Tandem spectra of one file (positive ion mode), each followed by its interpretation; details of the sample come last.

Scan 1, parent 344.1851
342.208;11
327.164;9
299.164;100 [C19H23O3+ (loss of CH3NO)]
281.161;9
254.165;15
253.161;28 [C18H21O+ (loss of C2H5NO3)]
253.127;13
238.137;10 [C17H18O+•]
215.107;11 [C14H15O2+ (loss of C6H11NO2)]
209.129;10
199.108;9
199.074;13
187.076;11 [C12H11O2+ (loss of C8H15NO2)]
183.119;11
177.094;11
155.089;10
149.095;9
147.085;13
145.066;83 [C10H9O+ (loss of C10H17NO3)]
144.088;11
143.089;13
117.072;11
Call: The ion is C20H26NO4+. Estimated probability 0.91. Observed at 4.1 min.

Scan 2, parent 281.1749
236.176;15
235.166;22
235.052;6
221.151;19
218.152;10
217.162;38
203.146;11
199.148;42 [C15H19+ (loss of CH6O4)]
193.129;7
189.163;9
185.132;6 [C14H17+ (loss of C2H8O4)]
183.118;7 [C14H15+ (loss of C2H10O4)]
179.110;6
179.095;7
176.152;33
175.150;100 [C13H19+ (loss of C3H6O4)]
173.133;12 [C13H17+ (loss of C3H8O4)]
171.116;8
159.117;10 [C12H15+ (loss of C4H10O4)]
133.103;32 [C10H13+ (loss of C6H12O4)]
119.087;48 [C9H11+ (loss of C7H14O4)]
95.089;14
Call: Likely formula C16H24O4 ([M+H]+, ion C16H25O4+). Estimated probability 0.93. Observed at 4.2 min.

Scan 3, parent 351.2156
288.207;16
287.200;20
269.190;35 [C19H25O+ (loss of CH6O4)]
251.179;22
211.146;26
209.134;24
203.147;17
201.165;45 [C15H21+ (loss of C5H10O5)]
199.149;28 [C15H19+ (loss of C5H12O5)]
197.132;37
186.135;17
185.133;100 [C14H17+ (loss of C6H14O5)]
183.121;18
169.103;22 [C13H13+ (loss of C7H18O5)]
159.118;25 [C12H15+ (loss of C8H16O5)]
157.104;30
149.096;18 [C10H13O+]
145.102;40 [C11H13+]
143.087;17 [C11H11+]
133.102;28 [C10H13+]
119.087;28 [C9H11+]
105.074;24
Call: Likely formula C20H30O5 ([M+H]+, ion C20H31O5+). Estimated probability 0.94. Observed at 4.2 min.

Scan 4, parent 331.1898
331.188;19 [C20H27O4+ (precursor)]
313.179;18
285.183;5
267.175;10 [C19H23O+ (loss of CH2O2 + H2O)]
239.180;4
229.121;7
227.143;9 [C16H19O+ (loss of C4H8O3)]
215.106;13
211.109;5
204.110;13
203.107;100 [C13H15O2+ (loss of C7H12O2)]
189.091;4 [C12H13O2+ (loss of C8H14O2)]
188.084;5
185.096;8 [C13H13O+ (loss of C7H14O3)]
171.081;16 [C12H11O+ (loss of C8H16O3)]
169.102;4
161.099;6
160.087;5
159.081;21 [C11H11O+ (loss of C9H16O3)]
157.066;7 [C11H9O+ (loss of C9H18O3)]
145.065;13 [C10H9O+ (loss of C10H18O3)]
143.085;4
Call: The ion is C20H27O4+. Likely class: Prenol lipids. Estimated probability 1.00. Observed at 4.6 min.

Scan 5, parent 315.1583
315.160;5 [C19H23O4+ (precursor)]
269.154;5 [C18H21O2+ (loss of CH2O2)]
227.144;4 [C16H19O+ (loss of C3H4O3)]
214.094;4
213.092;20 [C14H13O2+ (loss of C5H10O2)]
199.076;17 [C13H11O2+ (loss of C6H12O2)]
188.079;12
187.076;100 [C12H11O2+ (loss of C7H12O2)]
171.081;6 [C12H11O+ (loss of C7H12O3)]
157.066;6 [C11H9O+ (loss of C8H14O3)]
Call: The ion is C19H23O4+. Likely class: Prenol lipids. Estimated probability 1.00. Observed at 4.6 min.

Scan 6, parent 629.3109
316.162;19
315.159;100 [C19H23O4+]
270.153;5
269.154;11 [C18H21O2+]
227.143;6 [C16H19O+]
213.095;4
199.076;5 [C13H11O2+]
188.078;9
187.076;81 [C12H11O2+]
Call: The ion is C38H45O8+. Likely class: Prenol lipids. Estimated probability 0.94. Observed at 4.7 min.

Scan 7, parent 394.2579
348.251;100
301.216;57 [C20H29O2+ (loss of C2H7NO3)]
283.204;27
273.221;100 [C19H29O+ (loss of C3H7NO4)]
266.175;33 [C15H24NO3+ (loss of C7H12O2)]
255.210;54
214.145;52 [C11H20NO3+ (loss of C11H16O2)]
203.144;29 [C14H19O+ (loss of C8H17NO4)]
200.129;39 [C10H18NO3+ (loss of C12H18O2)]
191.143;68 [C13H19O+]
177.128;29 [C12H17O+]
175.149;57 [C13H19+]
172.097;33 [C8H14NO3+]
163.149;30 [C12H19+]
161.133;49 [C12H17+]
149.134;81 [C11H17+]
147.119;40 [C11H15+]
139.112;26 [C9H15O+]
135.118;44 [C10H15+]
121.103;67
109.104;27
107.089;28
Call: Likely formula C22H35NO5 ([M+H]+, ion C22H36NO5+). Estimated probability 0.98. Observed at 4.9 min.

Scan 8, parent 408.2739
362.268;94
301.217;64 [C20H29O2+ (loss of C3H9NO3)]
283.204;23
280.190;27
274.225;29
273.223;100 [C19H29O+ (loss of C4H9NO4)]
255.212;45 [C19H27+ (loss of C4H11NO5)]
228.159;26 [C12H22NO3+ (loss of C11H16O2)]
214.143;31
191.144;70 [C13H19O+]
187.148;21 [C14H19+]
186.110;21
177.129;34 [C12H17O+]
175.148;63
163.148;25 [C12H19+]
161.135;33
149.133;41 [C11H17+]
147.118;34 [C11H15+]
145.107;23
139.116;19
135.119;24
121.102;32 [C9H13+]
Call: Likely formula C23H37NO5 ([M+H]+, ion C23H38NO5+). Estimated probability 0.96. Observed at 5.0 min.
Possible structures for C23H37NO5 [M+H]+ (probability): C=C1CCC2C(C)(C(=O)O)CCCC2(C)C1CCC(C)CC(=O)NC(C)C(=O)O (in silico), p=0.09; C=C1CCC2C(C)(C(=O)NC(C)C(=O)O)CCCC2(C)C1CCC(C)CC(=O)O (in silico), p=0.03; none of these, p=0.88

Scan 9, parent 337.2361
335.218;34
301.216;75 [C20H29O2+ (loss of 2 H2O)]
291.231;77
283.204;36
273.223;33 [C19H29O+ (loss of CH2O2 + H2O)]
255.213;45 [C19H27+ (loss of CH6O4)]
235.168;20
209.156;27 [C13H21O2+ (loss of C7H12O2)]
191.143;17 [C13H19O+ (loss of C7H14O3)]
175.148;45 [C13H19+ (loss of C7H14O4)]
173.132;18
163.149;24 [C12H19+ (loss of C8H14O4)]
163.112;18 [C11H15O+ (loss of C9H18O3)]
161.135;47
149.133;100 [C11H17+ (loss of C9H16O4)]
147.118;44 [C11H15+ (loss of C9H18O4)]
135.118;56 [C10H15+]
133.102;20 [C10H13+]
123.119;25
121.102;49 [C9H13+]
107.088;23
95.089;18
Call: Likely formula C20H32O4 ([M+H]+, ion C20H33O4+). Estimated probability 0.93. Observed at 5.5 min.
Possible structures for C20H32O4 [M+H]+ (probability): Dihydroagathic acid, C=C1CCC2C(C)(C(=O)O)CCCC2(C)C1CCC(C)CC(=O)O, p=0.23; none of these, p=0.77

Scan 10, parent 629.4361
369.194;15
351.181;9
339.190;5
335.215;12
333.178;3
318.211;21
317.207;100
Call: Not annotated. Observed at 6.3 min.

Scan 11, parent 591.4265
589.429;11
429.373;7 [C29H49O2+ (loss of C6H10O5)]
413.369;4
412.366;32
411.363;100 [C29H47O+ (loss of C6H12O6)]
393.352;7 [C29H45+ (loss of C6H14O7)]
163.149;3
157.103;6
135.123;3
107.050;3
Call: Likely formula C35H58O7 ([M+H]+, ion C35H59O7+). Estimated probability 0.91. Observed at 7.3 min.
Possible structures for C35H58O7 [M+H]+ (probability): CCC(CCC(C)C1CCC2C3C(=O)C=C4CC(OC5OC(CO)C(O)C(O)C5O)CCC4(C)C3CCC12C)C(C)C, p=0.47; none of these, p=0.53

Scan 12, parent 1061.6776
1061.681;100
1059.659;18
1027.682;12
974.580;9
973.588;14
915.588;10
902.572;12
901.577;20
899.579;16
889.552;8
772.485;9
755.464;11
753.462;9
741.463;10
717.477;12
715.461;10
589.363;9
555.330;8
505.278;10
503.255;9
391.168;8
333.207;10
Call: No annotation. Observed at 7.9 min.

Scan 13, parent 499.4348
445.402;24
237.223;55 [C16H29O+]
219.211;52 [C16H27+]
209.191;60 [C14H25O+]
191.180;100 [C14H23+]
181.158;14
177.163;19
167.145;14
153.128;24 [C10H17O+]
149.133;55 [C11H17+]
139.113;31 [C9H15O+]
137.133;14 [C10H17+]
135.119;71
125.097;13 [C8H13O+]
123.119;24
121.104;60
111.082;14
109.104;49
107.089;24
97.106;20
97.068;15
95.089;22
Call: Likely formula C30H58O5 ([M+H]+, ion C30H59O5+). Estimated probability 0.96. Observed at 8.3 min.

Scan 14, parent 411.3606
411.362;55 [C29H47O+ (precursor)]
393.352;37 [C29H45+ (loss of H2O)]
253.195;30 [C19H25+ (loss of C10H22O)]
215.181;29 [C16H23+ (loss of C13H24O)]
213.164;40 [C16H21+ (loss of C13H26O)]
201.165;32 [C15H21+]
199.150;39 [C15H19+]
175.113;29 [C12H15O+]
173.133;53 [C13H17+]
161.134;28
159.118;100 [C12H15+]
157.102;48 [C12H13+]
149.132;35
147.119;61
145.103;52 [C11H13+]
143.085;35
131.086;31 [C10H11+]
121.104;35
109.104;30
107.091;28
105.072;41
95.087;28 [C7H11+]
Call: The ion is C29H47O+. Likely class: Steroids and steroid derivatives. Estimated probability 0.97. Observed at 8.6 min.

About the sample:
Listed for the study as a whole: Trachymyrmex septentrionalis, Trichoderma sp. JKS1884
Acquired on: maXis
Sample metadata: time: day 0; material: fungus garden; treatment: untreated (dry); extract: dichloromethane:methanol 2:1
Data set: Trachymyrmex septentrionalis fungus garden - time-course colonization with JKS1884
